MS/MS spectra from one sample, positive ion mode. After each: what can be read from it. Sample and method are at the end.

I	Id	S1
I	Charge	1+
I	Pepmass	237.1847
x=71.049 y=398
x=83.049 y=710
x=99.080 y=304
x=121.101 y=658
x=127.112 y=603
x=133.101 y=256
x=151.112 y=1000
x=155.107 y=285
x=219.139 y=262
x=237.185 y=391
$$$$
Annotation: Ion formula C15H25O2+; adduct and structure open. Estimated probability 1.00. Observed at 634 s.
Assigned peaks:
- 71.049 = C4H7O+
- 83.049 = C5H7O+
- 99.080 = C6H11O+
- 121.101 = C9H13+
- 127.112 = C8H15O+
- 133.101 = C10H13+
- 151.112 = C10H15O+ loss of C5H10O
- 155.107 = C9H15O2+ loss of C6H10
- 237.185 = C15H25O2+ (precursor)

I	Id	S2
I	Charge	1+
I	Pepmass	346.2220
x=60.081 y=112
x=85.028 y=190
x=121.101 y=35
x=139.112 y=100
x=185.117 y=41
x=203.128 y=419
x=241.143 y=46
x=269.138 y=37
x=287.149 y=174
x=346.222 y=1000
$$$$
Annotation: acylcarnitine; CAR 10:1;O2; C17H31NO6; [M+H]+. Observed at 634 s.
Assigned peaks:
- 60.081 = C3H10N+
- 85.028 = C4H5O2+
- 121.101 = C9H13+
- 139.112 = C9H15O+
- 185.117 = C10H17O3+
- 203.128 = C10H19O4+
- 241.143 = C13H21O4+
- 269.138 = C14H21O5+ loss of C3H11NO
- 287.149 = C14H23O6+ loss of C3H9N
- 346.222 = C17H32NO6+ (precursor)

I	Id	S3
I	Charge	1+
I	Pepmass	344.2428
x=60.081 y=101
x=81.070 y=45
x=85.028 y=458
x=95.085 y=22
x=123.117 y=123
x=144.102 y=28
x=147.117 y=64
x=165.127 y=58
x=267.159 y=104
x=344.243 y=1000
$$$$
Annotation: acylcarnitine; CAR 11:1;O; C18H33NO5; [M+H]+. Observed at 637 s.
Assigned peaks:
- 60.081 = C3H10N+
- 81.070 = C6H9+
- 85.028 = C4H5O2+
- 95.085 = C7H11+
- 123.117 = C9H15+
- 144.102 = C7H14NO2+
- 147.117 = C11H15+
- 165.127 = C11H17O+
- 267.159 = C15H23O4+ loss of C3H11NO
- 344.243 = C18H34NO5+ (precursor)

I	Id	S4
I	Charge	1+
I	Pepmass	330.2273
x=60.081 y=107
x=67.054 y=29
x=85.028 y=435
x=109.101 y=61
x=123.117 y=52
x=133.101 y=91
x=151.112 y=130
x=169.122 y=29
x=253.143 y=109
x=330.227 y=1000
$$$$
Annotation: Fragments are those of a acylcarnitine. Mass fits CAR 10:1;O, C17H31NO5, as [M+H]+. Observed at 638 s.
Assigned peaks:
- 60.081 = C3H10N+
- 67.054 = C5H7+
- 85.028 = C4H5O2+
- 109.101 = C8H13+
- 123.117 = C9H15+
- 133.101 = C10H13+
- 151.112 = C10H15O+
- 169.122 = C10H17O2+
- 253.143 = C14H21O4+ loss of C3H11NO
- 330.227 = C17H32NO5+ (precursor)

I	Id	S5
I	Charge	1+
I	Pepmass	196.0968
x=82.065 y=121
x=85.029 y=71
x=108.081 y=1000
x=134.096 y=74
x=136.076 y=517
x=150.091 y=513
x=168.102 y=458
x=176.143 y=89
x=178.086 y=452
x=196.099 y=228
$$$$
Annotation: Likely formula C10H13NO3 ([M+H]+, ion C10H14NO3+). Estimated probability 0.92. Observed at 646 s.
Structure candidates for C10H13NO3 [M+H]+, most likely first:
- 3-(5-formyl-2,4-dimethyl-1H-pyrrol-3-yl)propanoic acid, Cc1[nH]c(C=O)c(C)c1CCC(=O)O (27%)
- 4-(2-formyl-4-methyl-1H-pyrrol-3-yl)butanoic acid, Cc1c[nH]c(C=O)c1CCCC(=O)O (5%)
- 3-(2-formyl-4,5-dimethyl-1H-pyrrol-3-yl)propanoic acid, Cc1[nH]c(C=O)c(CCC(=O)O)c1C (4%)
- 3-(4-ethyl-5-formyl-1H-pyrrol-3-yl)propanoic acid, CCc1c(CCC(=O)O)c[nH]c1C=O (4%)
- 3-(4-formyl-3,5-dimethyl-1H-pyrrol-2-yl)propanoic acid, Cc1[nH]c(CCC(=O)O)c(C)c1C=O (4%)
- something else (56%)
Assigned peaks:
- 82.065 = C5H8N+
- 85.029 = C4H5O2+
- 108.081 = C7H10N+ loss of C3H4O3
- 134.096 = C9H12N+ loss of CH2O3
- 136.076 = C8H10NO+ loss of C2H4O2
- 150.091 = C9H12NO+ loss of CH2O2
- 168.102 = C9H14NO2+ loss of CO
- 178.086 = C10H12NO2+ loss of H2O

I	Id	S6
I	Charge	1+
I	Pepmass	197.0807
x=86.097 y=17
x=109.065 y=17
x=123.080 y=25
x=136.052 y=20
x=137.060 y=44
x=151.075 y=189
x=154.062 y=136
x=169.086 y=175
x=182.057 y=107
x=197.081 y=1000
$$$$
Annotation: Ion formula C10H13O4+; adduct and structure open. Estimated probability 1.00. Observed at 647 s.
Assigned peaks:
- 109.065 = C7H9O+ loss of C3H4O3
- 123.080 = C8H11O+ loss of C2H2O3
- 136.052 = C8H8O2+•
- 137.060 = C8H9O2+ loss of C2H4O2
- 151.075 = C9H11O2+ loss of CH2O2
- 154.062 = C8H10O3+•
- 169.086 = C9H13O3+ loss of CO
- 182.057 = C9H10O4+•
- 197.081 = C10H13O4+ (precursor)

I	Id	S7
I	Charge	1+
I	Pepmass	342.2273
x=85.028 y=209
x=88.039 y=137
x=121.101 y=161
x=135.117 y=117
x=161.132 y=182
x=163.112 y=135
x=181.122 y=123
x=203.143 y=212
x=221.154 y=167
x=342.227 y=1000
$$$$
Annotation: [M+H]+ of CAR 11:2;O, C18H31NO5 (rule-based lipid annotation). Observed at 648 s.
Assigned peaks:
- 85.028 = C4H5O2+
- 88.039 = C3H6NO2+
- 121.101 = C9H13+
- 135.117 = C10H15+
- 161.132 = C12H17+
- 163.112 = C11H15O+
- 181.122 = C11H17O2+
- 221.154 = C14H21O2+
- 342.227 = C18H32NO5+ (precursor)

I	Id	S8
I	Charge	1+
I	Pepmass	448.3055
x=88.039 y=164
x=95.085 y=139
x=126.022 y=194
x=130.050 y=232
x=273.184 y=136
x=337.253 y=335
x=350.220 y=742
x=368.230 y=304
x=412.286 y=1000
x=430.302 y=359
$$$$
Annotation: Ion formula C26H42NO5+; adduct and structure open. Class: Steroids and steroid derivatives. Estimated probability 0.99. Observed at 649 s.
Assigned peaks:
- 88.039 = C3H6NO2+
- 95.085 = C7H11+
- 130.050 = C5H8NO3+
- 273.184 = C18H25O2+
- 337.253 = C24H33O+
- 412.286 = C26H38NO3+ loss of 2 H2O

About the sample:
Organism or sample type: Homo sapiens
Preparation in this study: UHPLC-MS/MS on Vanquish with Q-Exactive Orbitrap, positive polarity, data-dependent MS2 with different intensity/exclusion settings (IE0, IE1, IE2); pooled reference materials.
Material: meconium
Method: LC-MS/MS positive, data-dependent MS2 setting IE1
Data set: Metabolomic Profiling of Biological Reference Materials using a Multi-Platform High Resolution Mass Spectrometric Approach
